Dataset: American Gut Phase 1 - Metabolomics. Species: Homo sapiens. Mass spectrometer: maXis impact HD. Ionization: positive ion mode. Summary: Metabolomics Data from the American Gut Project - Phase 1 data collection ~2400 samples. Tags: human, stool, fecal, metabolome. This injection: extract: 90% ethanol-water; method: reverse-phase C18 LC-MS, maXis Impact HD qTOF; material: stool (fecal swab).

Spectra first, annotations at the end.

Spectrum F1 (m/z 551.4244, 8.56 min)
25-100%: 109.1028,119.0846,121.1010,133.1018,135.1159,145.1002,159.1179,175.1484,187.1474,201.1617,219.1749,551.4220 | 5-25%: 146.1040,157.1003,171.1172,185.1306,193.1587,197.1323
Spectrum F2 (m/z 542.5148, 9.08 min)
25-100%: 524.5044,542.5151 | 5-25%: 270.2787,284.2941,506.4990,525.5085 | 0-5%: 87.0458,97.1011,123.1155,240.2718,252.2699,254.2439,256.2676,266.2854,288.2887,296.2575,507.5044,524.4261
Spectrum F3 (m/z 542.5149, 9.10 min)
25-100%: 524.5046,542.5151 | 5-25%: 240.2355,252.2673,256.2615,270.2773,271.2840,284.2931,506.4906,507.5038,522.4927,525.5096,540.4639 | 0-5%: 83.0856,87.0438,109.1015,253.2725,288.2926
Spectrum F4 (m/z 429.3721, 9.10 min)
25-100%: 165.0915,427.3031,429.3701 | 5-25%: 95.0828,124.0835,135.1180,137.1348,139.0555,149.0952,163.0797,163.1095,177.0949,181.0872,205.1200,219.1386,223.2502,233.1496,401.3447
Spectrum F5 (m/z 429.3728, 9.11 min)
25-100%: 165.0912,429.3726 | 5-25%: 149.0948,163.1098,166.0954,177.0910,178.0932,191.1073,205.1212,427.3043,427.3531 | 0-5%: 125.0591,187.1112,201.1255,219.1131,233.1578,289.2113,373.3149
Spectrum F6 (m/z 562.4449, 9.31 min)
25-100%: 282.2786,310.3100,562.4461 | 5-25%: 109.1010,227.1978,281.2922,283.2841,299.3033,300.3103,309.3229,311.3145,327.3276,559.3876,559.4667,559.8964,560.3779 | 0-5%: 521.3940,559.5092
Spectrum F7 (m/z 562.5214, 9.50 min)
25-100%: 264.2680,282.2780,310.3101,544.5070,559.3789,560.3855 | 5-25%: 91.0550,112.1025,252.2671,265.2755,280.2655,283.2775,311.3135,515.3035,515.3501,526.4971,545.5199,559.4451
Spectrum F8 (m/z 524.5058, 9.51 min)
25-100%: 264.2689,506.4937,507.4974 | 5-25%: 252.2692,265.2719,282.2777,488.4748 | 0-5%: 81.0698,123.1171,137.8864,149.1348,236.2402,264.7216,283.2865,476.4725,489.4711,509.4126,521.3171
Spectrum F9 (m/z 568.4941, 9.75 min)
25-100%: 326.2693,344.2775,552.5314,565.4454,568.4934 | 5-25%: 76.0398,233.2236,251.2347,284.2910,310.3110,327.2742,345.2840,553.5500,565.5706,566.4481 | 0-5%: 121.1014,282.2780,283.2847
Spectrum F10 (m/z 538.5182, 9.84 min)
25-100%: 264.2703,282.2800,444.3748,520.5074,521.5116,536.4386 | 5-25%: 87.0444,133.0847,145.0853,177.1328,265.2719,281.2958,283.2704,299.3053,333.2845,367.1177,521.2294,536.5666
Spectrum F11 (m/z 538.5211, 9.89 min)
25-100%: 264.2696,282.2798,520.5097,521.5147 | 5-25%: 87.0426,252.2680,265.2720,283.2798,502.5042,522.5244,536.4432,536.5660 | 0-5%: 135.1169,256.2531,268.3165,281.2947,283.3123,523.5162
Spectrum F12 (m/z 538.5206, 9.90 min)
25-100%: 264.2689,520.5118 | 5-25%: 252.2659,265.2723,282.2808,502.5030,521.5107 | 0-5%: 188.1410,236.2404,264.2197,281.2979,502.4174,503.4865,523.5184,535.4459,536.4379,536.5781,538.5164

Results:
F1 (551.4244): The ion is C40H55O+. Likely class: Prenol lipids.
F2 (542.5148): Likely formula C33H67NO4 ([M+H]+, ion C33H68NO4+). Likely class: Sphingolipids.
F3 (542.5149): Likely formula C33H67NO4 ([M+H]+, ion C33H68NO4+). Likely class: Sphingolipids.
F4 (429.3721): The ion is C29H49O2+.
F5 (429.3728): The ion is C29H49O2+.
F6 (562.4449): Likely formula C32H61NO5 ([M+Na]+, ion C32H61NNaO5+). Likely class: Carboxylic acids and derivatives. This ion alone may not settle the call.
F7 (562.5214): Head-group and chain ions give ceramide: Cer 18:1;O2/18:2, C36H67NO3, [M+H]+.
F8 (524.5058): Cer 18:1;O2/15:0, C33H65NO3, [M+H]+; ceramide by its class-specific fragments.
F9 (568.4941): Likely formula C34H65NO5 ([M+H]+, ion C34H66NO5+). Likely class: Carboxylic acids and derivatives.
Candidates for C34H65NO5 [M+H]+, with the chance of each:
- CC(C)CCCCCCCCCCCC(=O)OC(CCCCCCCCCCCC(C)C)CC(=O)NCC(=O)O: 0.43
- not listed: 0.57
F10 (538.5182): [M+H]+ of Cer 18:1;O2/16:0, C34H67NO3 (rule-based lipid annotation).
F11 (538.5211): Level 3: Cer 18:1;O2/16:0 | C34H67NO3 | [M+H]+.
F12 (538.5206): Lipid: Cer 18:1;O2/16:0 (C34H67NO3, [M+H]+).
